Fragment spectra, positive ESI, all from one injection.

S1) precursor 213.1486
97.065=100 (C6H9O+ loss of C6H12O2)
213.149=96 (precursor)
55.055=83 (C4H7+ loss of C8H14O3)
71.050=72 (C4H7O+ loss of C8H14O2)
97.102=68 (C7H13+ loss of C5H8O3)
83.086=50 (C6H11+ loss of C6H10O3)
125.096=45 (C8H13O+ loss of C4H8O2)
195.138=39 (C12H19O2+ loss of H2O)
81.071=36 (C6H9+ loss of C6H12O3)
67.055=32 (C5H7+ loss of C7H14O3)
79.055=26 (C6H7+ loss of C6H14O3)
107.086=26 (C8H11+ loss of C4H10O3)
93.070=23 (C7H9+ loss of C5H12O3)
109.102=16 (C8H13+ loss of C4H8O3)
95.086=15 (C7H11+ loss of C5H10O3)
55.019=15 (C3H3O+ loss of C9H18O2)
69.071=15 (C5H9+ loss of C7H12O3)
87.045=10 (C4H7O2+ loss of C8H14O)
167.071=10
91.055=10 (C7H7+ loss of C5H14O3)
177.128=9 (C12H17O+ loss of 2 H2O)
69.034=9 (C4H5O+ loss of C8H16O2)
189.112=9
135.081=8 (C9H11O+ loss of C3H10O2)
135.117=7 (C10H15+ loss of C2H6O3)
85.065=7 (C5H9O+ loss of C7H12O2)
149.133=7 (C11H17+ loss of CH2O2 + H2O)
83.050=7 (C5H7O+ loss of C7H14O2)
107.050=6 (C7H7O+ loss of C5H14O2)
133.102=6 (C10H13+ loss of C2H8O3)
105.070=6 (C8H9+ loss of C4H12O3)
111.081=6 (C7H11O+ loss of C5H10O2)
117.070=6 (C9H9+ loss of C3H12O3)
159.117=6 (C12H15+ loss of 3 H2O)
121.102=5 (C9H13+ loss of C3H8O3)
86.097=5
Interpretation: Ion formula C12H21O3+; adduct and structure open. CE 27.5.

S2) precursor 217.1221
121.065=100 (C8H9O+ loss of C6H8O)
217.123=66 (precursor)
155.070=65
81.071=62 (C6H9+ loss of C8H8O2)
111.044=49 (C6H7O2+ loss of C8H10)
83.050=42 (C5H7O+ loss of C9H10O)
199.112=40 (C14H15O+ loss of H2O)
109.065=40 (C7H9O+ loss of C7H8O)
173.081=39
171.117=34 (C13H15+ loss of CH2O2)
79.055=32 (C6H7+ loss of C8H10O2)
127.076=31 (C7H11O2+ loss of C7H6)
55.055=30 (C4H7+ loss of C10H10O2)
143.086=24 (C11H11+ loss of C3H6O2)
105.070=22 (C8H9+ loss of C6H8O2)
157.101=22 (C12H13+ loss of C2H4O2)
93.070=19 (C7H9+ loss of C7H8O2)
91.055=18 (C7H7+ loss of C7H10O2)
175.112=17 (C12H15O+ loss of C2H2O)
129.055=16
129.070=15 (C10H9+ loss of C4H8O2)
189.127=15 (C13H17O+ loss of CO)
101.060=15 (C5H9O2+ loss of C9H8)
119.086=13 (C9H11+ loss of C5H6O2)
142.078=13 (C11H10+•)
95.050=12 (C6H7O+ loss of C8H10O)
69.071=12 (C5H9+ loss of C9H8O2)
67.055=10 (C5H7+ loss of C9H10O2)
69.034=10 (C4H5O+ loss of C10H12O)
181.101=10 (C14H13+ loss of 2 H2O)
147.117=10 (C11H15+ loss of C3H2O2)
156.093=9
145.101=9 (C11H13+ loss of C3H4O2)
131.086=9 (C10H11+ loss of C4H6O2)
147.081=9 (C10H11O+ loss of C4H6O)
135.044=9 (C8H7O2+ loss of C6H10)
Interpretation: Ion formula C14H17O2+; adduct and structure open. CE 27.5.

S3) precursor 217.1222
171.117=100 (C13H15+ loss of CH2O2)
143.086=45 (C11H11+ loss of C3H6O2)
217.122=34 (precursor)
129.070=29 (C10H9+ loss of C4H8O2)
145.101=25 (C11H13+ loss of C3H4O2)
131.086=19 (C10H11+ loss of C4H6O2)
105.070=17 (C8H9+ loss of C6H8O2)
117.070=16 (C9H9+ loss of C5H8O2)
91.055=14 (C7H7+ loss of C7H10O2)
128.062=13 (C10H8+•)
156.093=12 (C12H12+•)
199.112=12 (C14H15O+ loss of H2O)
161.060=11 (C10H9O2+ loss of C4H8)
81.071=11 (C6H9+ loss of C8H8O2)
115.054=7 (C9H7+ loss of C5H10O2)
181.101=7 (C14H13+ loss of 2 H2O)
79.055=7 (C6H7+ loss of C8H10O2)
142.078=5
119.086=5 (C9H11+ loss of C5H6O2)
93.070=5 (C7H9+ loss of C7H8O2)
175.076=5 (C11H11O2+ loss of C3H6)
141.070=4 (C11H9+ loss of C3H8O2)
169.101=4 (C13H13+ loss of CH4O2)
173.132=4 (C13H17+ loss of CO2)
55.055=3 (C4H7+ loss of C10H10O2)
189.128=3 (C13H17O+ loss of CO)
130.077=3
133.065=3 (C9H9O+ loss of C5H8O)
137.059=3 (C8H9O2+ loss of C6H8)
157.065=2 (C11H9O+ loss of C3H8O)
155.070=2
103.054=2 (C8H7+ loss of C6H10O2)
147.081=2 (C10H11O+ loss of C4H6O)
155.085=2 (C12H11+ loss of C2H6O2)
157.101=2 (C12H13+ loss of C2H4O2)
107.049=2 (C7H7O+ loss of C7H10O)
Interpretation: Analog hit: Dehydrocostus lactone | C=C1C(=O)OC2C1CCC(=C)C1CCC(=C)C12 | [M+H]+ | delta -14.0157 | -CH2. Ion C14H17O2+, neutral C14H16O2. Suggests one CH2 fewer (demethylated form or lower homolog). The formula is firmer than the structure. CE 27.5.

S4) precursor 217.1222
171.117=100 (C13H15+ loss of CH2O2)
143.086=40 (C11H11+ loss of C3H6O2)
129.070=28 (C10H9+ loss of C4H8O2)
217.123=28 (precursor)
131.086=19 (C10H11+ loss of C4H6O2)
145.101=18 (C11H13+ loss of C3H4O2)
105.070=16 (C8H9+ loss of C6H8O2)
81.071=15 (C6H9+ loss of C8H8O2)
117.070=14 (C9H9+ loss of C5H8O2)
91.055=12 (C7H7+ loss of C7H10O2)
128.062=11 (C10H8+•)
156.093=11 (C12H12+•)
199.112=10 (C14H15O+ loss of H2O)
115.054=7 (C9H7+ loss of C5H10O2)
79.055=6 (C6H7+ loss of C8H10O2)
161.060=6 (C10H9O2+ loss of C4H8)
142.078=5
173.133=5 (C13H17+ loss of CO2)
119.086=5 (C9H11+ loss of C5H6O2)
93.070=5 (C7H9+ loss of C7H8O2)
181.101=5 (C14H13+ loss of 2 H2O)
55.055=5 (C4H7+ loss of C10H10O2)
155.070=5
141.070=4 (C11H9+ loss of C3H8O2)
175.075=4 (C11H11O2+ loss of C3H6)
130.078=3
111.044=3
83.050=3
166.078=3
157.101=2 (C12H13+ loss of C2H4O2)
172.120=2
189.128=2 (C13H17O+ loss of CO)
169.101=2 (C13H13+ loss of CH4O2)
173.081=2
103.055=2 (C8H7+ loss of C6H10O2)
133.065=2 (C9H9O+ loss of C5H8O)
Interpretation: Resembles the [M+H]+ spectrum of Dehydrocostus lactone (C=C1C(=O)OC2C1CCC(=C)C1CCC(=C)C12, m/z 231.1380); the precursor differs by -CH2. Likely C14H16O2, observed as [M+H]+. Probably one CH2 fewer (demethylated form or lower homolog); the site is not known. The scaffold is a hypothesis. CE 27.5.

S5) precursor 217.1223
171.117=100 (C13H15+ loss of CH2O2)
143.086=49 (C11H11+ loss of C3H6O2)
155.070=45
217.123=31 (precursor)
111.044=29 (C6H7O2+ loss of C8H10)
129.070=26 (C10H9+ loss of C4H8O2)
145.101=22 (C11H13+ loss of C3H4O2)
83.050=22 (C5H7O+ loss of C9H10O)
173.081=22
105.070=20 (C8H9+ loss of C6H8O2)
131.086=20 (C10H11+ loss of C4H6O2)
55.055=20 (C4H7+ loss of C10H10O2)
81.071=18 (C6H9+ loss of C8H8O2)
128.062=15 (C10H8+•)
91.055=15 (C7H7+ loss of C7H10O2)
117.070=13 (C9H9+ loss of C5H8O2)
156.093=12 (C12H12+•)
129.055=11
199.112=10 (C14H15O+ loss of H2O)
101.060=9 (C5H9O2+ loss of C9H8)
79.055=8 (C6H7+ loss of C8H10O2)
115.054=8 (C9H7+ loss of C5H10O2)
161.060=8 (C10H9O2+ loss of C4H8)
119.086=7 (C9H11+ loss of C5H6O2)
93.070=7 (C7H9+ loss of C7H8O2)
142.078=6
181.101=6 (C14H13+ loss of 2 H2O)
173.133=5 (C13H17+ loss of CO2)
127.076=5 (C7H11O2+ loss of C7H6)
141.070=4 (C11H9+ loss of C3H8O2)
89.060=4
113.060=4
157.101=4
87.045=3
189.128=3
67.055=3
Interpretation: Ion formula C14H17O2+; adduct and structure open. CE 27.5.

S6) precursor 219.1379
145.101=100 (C11H13+ loss of C3H6O2)
173.133=45 (C13H17+ loss of CH2O2)
131.086=41 (C10H11+ loss of C4H8O2)
117.070=22 (C9H9+ loss of C5H10O2)
219.138=19 (precursor)
105.070=19 (C8H9+ loss of C6H10O2)
119.086=15 (C9H11+ loss of C5H8O2)
91.055=11 (C7H7+ loss of C7H12O2)
81.071=9 (C6H9+ loss of C8H10O2)
143.086=9 (C11H11+ loss of C3H8O2)
93.070=7 (C7H9+ loss of C7H10O2)
130.078=5
163.112=5 (C11H15O+ loss of C3H4O)
133.101=4 (C10H13+ loss of C4H6O2)
203.143=4
129.070=4
159.117=4
79.055=3
163.075=3
201.127=3
107.086=3
95.086=3
67.055=3
146.109=2
121.102=2
98.976=2
147.117=2
161.132=2
201.164=2
144.093=2
158.109=2
55.055=2
175.148=2
69.071=1
116.986=1
103.055=1
Interpretation: Ion C14H19O2+, likely [M+H]+ of C14H18O2; structure open. CE 27.5.
Ranked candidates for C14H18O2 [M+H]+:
  11beta,13-dihydrocostunolide, CC1=C2C(=CCC1)CCC1C(C)C(=O)OC21 43%
  not listed 57%

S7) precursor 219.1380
145.101=100 (C11H13+ loss of C3H6O2)
173.133=48 (C13H17+ loss of CH2O2)
131.086=37 (C10H11+ loss of C4H8O2)
117.070=23 (C9H9+ loss of C5H10O2)
219.138=21 (precursor)
105.070=17 (C8H9+ loss of C6H10O2)
119.086=13 (C9H11+ loss of C5H8O2)
91.055=10 (C7H7+ loss of C7H12O2)
81.071=9 (C6H9+ loss of C8H10O2)
143.086=7 (C11H11+ loss of C3H8O2)
93.070=6 (C7H9+ loss of C7H10O2)
130.078=5
163.112=4 (C11H15O+ loss of C3H4O)
163.075=4
79.055=3
129.070=3
133.102=3
201.127=3
146.109=2
203.143=2
144.093=2
158.109=2
98.976=2
128.062=2
159.117=2
95.086=2
121.065=2
147.117=2
175.148=2
67.055=1
107.086=1
115.054=1
83.050=1
116.986=1
55.055=1
121.101=1
Interpretation: Ion formula C14H19O2+; adduct and structure open. CE 27.5.

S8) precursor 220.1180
90.056=100 (C3H8NO2+ loss of C6H10O3)
202.108=28 (C9H16NO4+ loss of H2O)
220.118=26 (precursor)
184.097=21 (C9H14NO3+ loss of 2 H2O)
124.076=18 (C7H10NO+ loss of C2H8O4)
116.035=18 (C4H6NO3+ from *C(=O)NCCC(=O)O)
72.045=16 (C3H6NO+ loss of C6H12O4)
98.024=13 (C4H4NO2+ loss of C5H14O3)
85.065=11 (C5H9O+ loss of C4H9NO4)
60.045=10
73.029=8 (C3H5O2+ loss of C6H13NO3)
103.076=8 (C5H11O2+ from *C(O)C(C)(C)CO)
142.086=8 (C7H12NO2+ loss of C2H6O3)
70.030=7 (C3H4NO+ loss of C6H14O4)
95.050=7 (C6H7O+ loss of C3H11NO4)
57.071=7 (C4H9+ loss of C5H9NO5)
67.055=6 (C5H7+ loss of C4H11NO5)
59.050=6 (C3H7O+ loss of C6H11NO4)
86.097=5 (C5H12N+ loss of C4H6O5)
87.100=5
69.071=5 (C5H9+ loss of C4H9NO5)
204.147=4
85.029=3
133.106=3
61.029=3
100.040=3 (C4H6NO2+ loss of C5H12O3)
113.060=3 (C6H9O2+ loss of C3H9NO3)
174.132=3
116.986=3
87.081=3 (C5H11O+ loss of C4H7NO4)
132.102=3
174.113=2 (C8H16NO3+ loss of CH2O2)
74.061=2
61.049=2
191.039=2
97.029=2
Interpretation: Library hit: pantothenic acid; C9H17NO5; [M+H]+; CC(C)(CO)C(O)C(=O)NCCC(=O)O. CE 27.5.

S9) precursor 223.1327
107.086=100 (C8H11+ loss of C5H8O3)
125.096=73 (C8H13O+ loss of C5H6O2)
163.112=64 (C11H15O+ loss of C2H4O2)
83.086=64 (C6H11+ loss of C7H8O3)
181.122=51 (C11H17O2+ loss of C2H2O)
223.133=49 (precursor)
121.101=40 (C9H13+ loss of C4H6O3)
119.086=35 (C9H11+ loss of C4H8O3)
205.123=35 (C13H17O2+ loss of H2O)
97.029=33 (C5H5O2+ loss of C8H14O)
159.117=33 (C12H15+ loss of CH2O2 + H2O)
147.080=24 (C10H11O+ loss of C3H8O2)
135.117=23 (C10H15+ loss of C3H4O3)
165.091=22 (C10H13O2+ loss of C3H6O)
105.070=20 (C8H9+ loss of C5H10O3)
145.101=19 (C11H13+ loss of C2H6O3)
95.086=18 (C7H11+ loss of C6H8O3)
91.055=18 (C7H7+ loss of C6H12O3)
93.070=18 (C7H9+ loss of C6H10O3)
55.055=16 (C4H7+ loss of C9H12O3)
83.050=16 (C5H7O+ loss of C8H12O2)
79.055=15 (C6H7+ loss of C7H12O3)
123.081=15 (C8H11O+ loss of C5H8O2)
81.070=15 (C6H9+ loss of C7H10O3)
137.096=13 (C9H13O+ loss of C4H6O2)
109.065=12 (C7H9O+ loss of C6H10O2)
177.127=12 (C12H17O+ loss of CH2O2)
109.101=11 (C8H13+ loss of C5H6O3)
99.044=11 (C5H7O2+ loss of C8H12O)
187.112=10 (C13H15O+ loss of 2 H2O)
71.050=10 (C4H7O+ loss of C9H12O2)
67.055=9 (C5H7+ loss of C8H12O3)
85.029=8 (C4H5O2+ loss of C9H14O)
153.127=8 (C10H17O+ loss of C3H2O2)
97.065=8 (C6H9O+ loss of C7H10O2)
69.070=7 (C5H9+ loss of C8H10O3)
Interpretation: Ion formula C13H19O3+; adduct and structure open. CE 27.5.

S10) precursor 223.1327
107.086=100 (C8H11+ loss of C5H8O3)
125.096=61 (C8H13O+ loss of C5H6O2)
163.112=60 (C11H15O+ loss of C2H4O2)
83.086=56 (C6H11+ loss of C7H8O3)
181.122=39 (C11H17O2+ loss of C2H2O)
223.132=38 (precursor)
121.101=38 (C9H13+ loss of C4H6O3)
119.086=36 (C9H11+ loss of C4H8O3)
97.029=32 (C5H5O2+ loss of C8H14O)
159.117=31 (C12H15+ loss of CH2O2 + H2O)
205.122=31 (C13H17O2+ loss of H2O)
105.070=24 (C8H9+ loss of C5H10O3)
83.050=21 (C5H7O+ loss of C8H12O2)
147.081=21 (C10H11O+ loss of C3H8O2)
123.081=18 (C8H11O+ loss of C5H8O2)
55.055=18 (C4H7+ loss of C9H12O3)
135.117=18 (C10H15+ loss of C3H4O3)
165.091=17 (C10H13O2+ loss of C3H6O)
145.101=17 (C11H13+ loss of C2H6O3)
95.086=17 (C7H11+ loss of C6H8O3)
91.055=17 (C7H7+ loss of C6H12O3)
81.070=16 (C6H9+ loss of C7H10O3)
93.070=16 (C7H9+ loss of C6H10O3)
79.055=15 (C6H7+ loss of C7H12O3)
177.127=14 (C12H17O+ loss of CH2O2)
69.034=11 (C4H5O+ loss of C9H14O2)
111.081=10 (C7H11O+ loss of C6H8O2)
99.044=10 (C5H7O2+ loss of C8H12O)
109.101=10 (C8H13+ loss of C5H6O3)
67.055=9 (C5H7+ loss of C8H12O3)
187.112=9 (C13H15O+ loss of 2 H2O)
121.065=9 (C8H9O+ loss of C5H10O2)
71.050=8 (C4H7O+ loss of C9H12O2)
125.060=8 (C7H9O2+ loss of C6H10O)
95.050=8 (C6H7O+ loss of C7H12O2)
137.096=8 (C9H13O+ loss of C4H6O2)
Interpretation: Ion formula C13H19O3+; adduct and structure open. CE 27.5.

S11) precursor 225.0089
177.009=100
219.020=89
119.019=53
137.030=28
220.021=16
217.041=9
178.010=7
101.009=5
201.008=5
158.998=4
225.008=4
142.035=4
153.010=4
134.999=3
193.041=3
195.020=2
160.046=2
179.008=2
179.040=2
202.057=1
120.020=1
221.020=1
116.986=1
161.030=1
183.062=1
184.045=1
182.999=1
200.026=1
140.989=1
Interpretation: Unassigned. CE 27.5.

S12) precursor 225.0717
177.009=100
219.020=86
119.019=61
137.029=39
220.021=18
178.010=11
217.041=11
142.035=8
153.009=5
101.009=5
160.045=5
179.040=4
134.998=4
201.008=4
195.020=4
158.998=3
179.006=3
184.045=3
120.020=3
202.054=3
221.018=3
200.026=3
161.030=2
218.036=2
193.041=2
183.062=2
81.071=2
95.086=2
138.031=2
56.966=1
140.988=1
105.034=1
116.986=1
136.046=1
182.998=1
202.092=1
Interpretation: Unknown. CE 27.5.

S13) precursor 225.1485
149.096=100 (C10H13O+ loss of C3H8O2)
121.101=37 (C9H13+ loss of C4H8O3)
137.096=27 (C9H13O+ loss of C4H8O2)
189.127=22 (C13H17O+ loss of 2 H2O)
93.070=16 (C7H9+ loss of C6H12O3)
105.070=16 (C8H9+ loss of C5H12O3)
109.101=16 (C8H13+ loss of C5H8O3)
119.086=14 (C9H11+ loss of C4H10O3)
71.050=13 (C4H7O+ loss of C9H14O2)
147.117=10 (C11H15+ loss of C2H6O3)
107.086=9 (C8H11+ loss of C5H10O3)
161.133=9 (C12H17+ loss of CH2O2 + H2O)
207.138=9 (C13H19O2+ loss of H2O)
91.055=8 (C7H7+ loss of C6H14O3)
67.055=7 (C5H7+ loss of C8H14O3)
79.055=7 (C6H7+ loss of C7H14O3)
123.081=6 (C8H11O+ loss of C5H10O2)
81.070=6 (C6H9+ loss of C7H12O3)
109.065=5 (C7H9O+ loss of C6H12O2)
95.086=5 (C7H11+ loss of C6H10O3)
171.117=5
225.148=5 (precursor)
133.101=4 (C10H13+ loss of C3H8O3)
174.104=4
147.080=4
163.112=4 (C11H15O+ loss of C2H6O2)
135.117=4 (C10H15+ loss of C3H6O3)
165.127=3
131.086=3 (C10H11+ loss of C3H10O3)
156.094=3
97.065=3 (C6H9O+ loss of C7H12O2)
55.055=3 (C4H7+ loss of C9H14O3)
151.076=3
83.050=3 (C5H7O+ loss of C8H14O2)
95.050=3 (C6H7O+ loss of C7H14O2)
99.044=3
Interpretation: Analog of FA 18:4;O; mass difference -68.0626, -C5H8. So [M+H]+ of C13H20O3. Treat the relationship as a lead only. CE 27.5.

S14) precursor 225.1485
99.045=100 (C5H7O2+ loss of C8H14O)
149.096=89 (C10H13O+ loss of C3H8O2)
81.071=52 (C6H9+ loss of C7H12O3)
225.148=49 (precursor)
121.102=48 (C9H13+ loss of C4H8O3)
109.102=44 (C8H13+ loss of C5H8O3)
123.081=43 (C8H11O+ loss of C5H10O2)
55.055=42 (C4H7+ loss of C9H14O3)
119.086=41 (C9H11+ loss of C4H10O3)
95.086=41 (C7H11+ loss of C6H10O3)
107.086=39 (C8H11+ loss of C5H10O3)
207.138=39 (C13H19O2+ loss of H2O)
189.127=38 (C13H17O+ loss of 2 H2O)
71.050=37 (C4H7O+ loss of C9H14O2)
137.096=33 (C9H13O+ loss of C4H8O2)
147.117=33 (C11H15+ loss of C2H6O3)
105.070=31 (C8H9+ loss of C5H12O3)
151.076=30 (C9H11O2+ loss of C4H10O)
109.065=29 (C7H9O+ loss of C6H12O2)
83.050=28 (C5H7O+ loss of C8H14O2)
67.055=28 (C5H7+ loss of C8H14O3)
163.111=27 (C11H15O+ loss of C2H6O2)
93.071=26 (C7H9+ loss of C6H12O3)
91.055=24 (C7H7+ loss of C6H14O3)
79.055=23 (C6H7+ loss of C7H14O3)
85.029=21 (C4H5O2+ loss of C9H16O)
69.071=20 (C5H9+ loss of C8H12O3)
161.133=18 (C12H17+ loss of CH2O2 + H2O)
125.060=18 (C7H9O2+ loss of C6H12O)
123.117=18 (C9H15+ loss of C4H6O3)
95.050=16 (C6H7O+ loss of C7H14O2)
97.065=14 (C6H9O+ loss of C7H12O2)
165.127=14 (C11H17O+ loss of C2H4O2)
111.081=13 (C7H11O+ loss of C6H10O2)
151.112=13 (C10H15O+ loss of C3H6O2)
141.091=12 (C8H13O2+ loss of C5H8O)
Interpretation: Ion formula C13H21O3+; adduct and structure open. CE 27.5.

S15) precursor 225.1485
123.081=100 (C8H11O+ loss of C5H10O2)
109.065=69 (C7H9O+ loss of C6H12O2)
83.050=60 (C5H7O+ loss of C8H14O2)
225.148=56 (precursor)
149.096=51 (C10H13O+ loss of C3H8O2)
71.050=50 (C4H7O+ loss of C9H14O2)
121.101=47 (C9H13+ loss of C4H8O3)
207.138=44 (C13H19O2+ loss of H2O)
107.086=40 (C8H11+ loss of C5H10O3)
99.045=38 (C5H7O2+ loss of C8H14O)
99.081=35 (C6H11O+ loss of C7H10O2)
95.086=31 (C7H11+ loss of C6H10O3)
81.071=30 (C6H9+ loss of C7H12O3)
69.071=29 (C5H9+ loss of C8H12O3)
91.055=26 (C7H7+ loss of C6H14O3)
119.086=26 (C9H11+ loss of C4H10O3)
105.070=25 (C8H9+ loss of C5H12O3)
163.112=25 (C11H15O+ loss of C2H6O2)
97.065=23 (C6H9O+ loss of C7H12O2)
111.044=22 (C6H7O2+ loss of C7H14O)
93.070=20 (C7H9+ loss of C6H12O3)
55.055=20 (C4H7+ loss of C9H14O3)
189.128=20 (C13H17O+ loss of 2 H2O)
137.096=19 (C9H13O+ loss of C4H8O2)
147.117=19 (C11H15+ loss of C2H6O3)
109.101=18 (C8H13+ loss of C5H8O3)
127.076=18 (C7H11O2+ loss of C6H10O)
56.966=17
179.144=17 (C12H19O+ loss of CH2O2)
98.976=16
67.055=15 (C5H7+ loss of C8H14O3)
83.086=15 (C6H11+ loss of C7H10O3)
165.127=15 (C11H17O+ loss of C2H4O2)
167.107=15 (C10H15O2+ loss of C3H6O)
79.055=14 (C6H7+ loss of C7H14O3)
85.029=14 (C4H5O2+ loss of C9H16O)
Interpretation: Ion formula C13H21O3+; adduct and structure open. CE 27.5.

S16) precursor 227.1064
181.101=100 (C14H13+ loss of CH2O2)
227.107=85 (precursor)
166.078=43 (C13H10+•)
199.112=36 (C14H15O+ loss of CO)
165.070=29 (C13H9+ loss of C2H6O2)
143.085=20 (C11H11+ loss of C4H4O2)
155.086=19 (C12H11+ loss of C3H4O2)
129.070=14 (C10H9+ loss of C5H6O2)
141.070=13 (C11H9+ loss of C4H6O2)
142.078=12 (C11H10+•)
171.080=12 (C12H11O+ loss of C3H4O)
128.062=11 (C10H8+•)
171.117=11 (C13H15+ loss of C2O2)
153.070=10 (C12H9+ loss of C3H6O2)
157.101=9 (C12H13+ loss of C3H2O2)
209.096=8 (C15H13O+ loss of H2O)
156.094=7
105.070=7 (C8H9+ loss of C7H6O2)
79.055=5 (C6H7+ loss of C9H8O2)
185.096=5 (C13H13O+ loss of C2H2O)
115.055=4 (C9H7+ loss of C6H8O2)
145.101=4 (C11H13+ loss of C4H2O2)
167.085=4 (C13H11+ loss of C2H4O2)
183.117=4 (C14H15+ loss of CO2)
184.088=4
55.019=4
91.055=4
157.065=4
168.093=3
182.105=3
131.086=3
183.080=3
117.070=3
152.062=3
169.065=2
194.073=2
Interpretation: Ion formula C15H15O2+; adduct and structure open. CE 27.5.

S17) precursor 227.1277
111.081=100 (C7H11O+ loss of C5H8O3)
167.071=92 (C9H11O3+ loss of C3H8O)
107.086=83 (C8H11+ loss of C4H8O4)
56.966=80
169.086=80 (C9H13O3+ loss of C3H6O)
181.101=79
91.055=67 (C7H7+ loss of C5H12O4)
93.070=58 (C7H9+ loss of C5H10O4)
83.086=56 (C6H11+ loss of C6H8O4)
81.070=53 (C6H9+ loss of C6H10O4)
67.055=52 (C5H7+ loss of C7H12O4)
55.055=52 (C4H7+ loss of C8H12O4)
153.091=52 (C9H13O2+ loss of C3H6O2)
69.071=50 (C5H9+ loss of C7H10O4)
111.045=48 (C6H7O2+ loss of C6H12O2)
95.050=46 (C6H7O+ loss of C6H12O3)
100.112=45
134.997=45
79.055=45 (C6H7+ loss of C6H12O4)
109.065=43 (C7H9O+ loss of C5H10O3)
199.111=43
143.086=40 (C11H11+ loss of CH8O4)
163.111=39 (C11H15O+ loss of CH2O2 + H2O)
116.986=39
166.078=39
105.070=36 (C8H9+ loss of C4H10O4)
195.102=35 (C11H15O3+ loss of CH4O)
83.050=35 (C5H7O+ loss of C7H12O3)
95.086=35 (C7H11+ loss of C5H8O4)
171.117=33
145.101=32 (C11H13+ loss of CH6O4)
109.102=31 (C8H13+ loss of C4H6O4)
55.019=30 (C3H3O+ loss of C9H16O3)
165.070=29
121.065=27 (C8H9O+ loss of C4H10O3)
121.101=26 (C9H13+ loss of C3H6O4)
Interpretation: Ion C12H19O4+, likely [M+H]+ of C12H18O4; structure open. CE 27.5.

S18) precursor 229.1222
183.117=100 (C14H15+ loss of CH2O2)
155.085=34 (C12H11+ loss of C3H6O2)
229.122=31 (precursor)
168.093=17 (C13H12+•)
193.101=11 (C15H13+ loss of 2 H2O)
211.112=11 (C15H15O+ loss of H2O)
143.086=9 (C11H11+ loss of C4H6O2)
142.078=9
201.127=9 (C14H17O+ loss of CO)
105.070=8 (C8H9+ loss of C7H8O2)
145.101=7 (C11H13+ loss of C4H4O2)
185.096=7 (C13H13O+ loss of C2H4O)
131.086=6 (C10H11+ loss of C5H6O2)
157.101=6 (C12H13+ loss of C3H4O2)
173.133=6 (C13H17+ loss of C2O2)
169.101=5 (C13H13+ loss of C2H4O2)
153.070=4
159.080=4
173.096=4
141.070=4
129.070=3
67.055=3
91.055=3
81.071=3
128.062=3
109.101=3
93.070=3
187.112=2
196.088=2
83.050=2
119.086=2
171.080=2
107.086=2
187.076=2
178.077=2
56.966=2
Interpretation: Ion formula C15H17O2+; adduct and structure open. CE 27.5.

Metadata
Source given for the study: Taraxacum mongolicum
MS platform: Q Exactive
Title: Reference metabolome of Taraxacum mongolicum, several tissues, redundant spectra removed
